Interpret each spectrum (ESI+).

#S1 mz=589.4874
117.0918	16	C6H13O2+
133.0873	18
177.1142	13
261.2235	22	C18H29O+
311.2630	25	C19H35O3+
313.2775	11	C19H37O3+
335.2607	26	C21H35O3+
571.4761	20	C37H63O4+ loss of H2O
572.4813	9
589.4872	100	precursor
Composition C37H65O5+; not identified further. Class: Glycerolipids. Estimated probability 0.92. RT 22.2 min.

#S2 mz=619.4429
102.0686	8
117.0920	14	C6H13O2+
124.0827	10
133.0864	24
144.0782	8
155.1006	10
166.0914	7
175.1337	11
177.1138	13
619.4437	100	precursor
C31H64NaO10+; most likely C31H64O10 as [M+Na]+. No structure assigned. Estimated probability 0.92. RT 22.0 min.

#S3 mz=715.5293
117.0920	100	C6H13O2+
124.0825	30
133.0875	90
146.0953	20
155.1009	35
166.0911	25
175.1338	40
177.1135	68
188.1041	28
221.1398	27
C36H75O13+; most likely C36H74O13 as [M+H]+. No structure assigned. Estimated probability 0.94. RT 18.7 min.

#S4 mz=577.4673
97.1021	32	C7H13+
109.1017	19	C8H13+
111.1173	32	C8H15+
117.0910	27
123.1159	17
125.1328	27	C9H17+
361.3857	32
379.3944	100	C26H51O+ loss of C6H14O7
380.3975	27
575.4120	23
C32H64O8, [M+H]+, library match (level 2). SMILES CC(O)CCCCCCCCCCCCCCCCCCCCCC(O)CCOC1OC(CO)C(O)C(O)C1O Chain, branch and double-bond positions are not determined. Class: Lipids and lipid-like molecules / Fatty Acyls. RT 22.8 min.

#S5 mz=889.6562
117.0921	100	C6H13O2+
133.0870	39
144.0777	16
175.1342	63
177.1135	48
188.1038	19
210.1169	20
221.1399	20
232.1292	18
233.1753	25
C45H93O16+; most likely C45H92O16 as [M+H]+. No structure assigned. Estimated probability 0.91. RT 19.1 min.
Candidates for C45H92O16 [M+H]+, with the chance of each: CC(O)COC(C)COC(C)COC(C)COC(C)COC(C)COC(C)COC(C)COC(C)COC(C)COC(C)COC(C)COC(C)COC(C)COC(C)CO, p=36%; none of these, p=64%

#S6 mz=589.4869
117.0916	22	C6H13O2+
133.0871	17
175.1349	9
177.1133	14
261.2217	23	C18H29O+
311.2608	33	C19H35O3+
313.2768	10	C19H37O3+
335.2596	21	C21H35O3+
571.4798	20	C37H63O4+ loss of H2O
589.4867	100	precursor
Composition C37H65O5+; not identified further. Class: Glycerolipids. Estimated probability 0.99. RT 22.1 min.

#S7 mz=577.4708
97.1016	35	C7H13+
109.1014	19	C8H13+
111.1172	39	C8H15+
123.1175	23	C9H15+
125.1332	25	C9H17+
137.1328	18	C10H17+
139.1488	15	C10H19+
361.3839	31
379.3951	100	C26H51O+ loss of C6H14O7
380.3979	31
Level 2: C32H64O8 | [M+H]+ | CC(O)CCCCCCCCCCCCCCCCCCCCCC(O)CCOC1OC(CO)C(O)C(O)C1O Branching and double-bond position are not determined by this spectrum. (Lipids and lipid-like molecules / Fatty Acyls). RT 22.6 min.

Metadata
Organism: Nostoc calcicola
Mass spectrometer: impact
This injection: fraction: BB7
Data set: Fractionation of strain 142 and 5
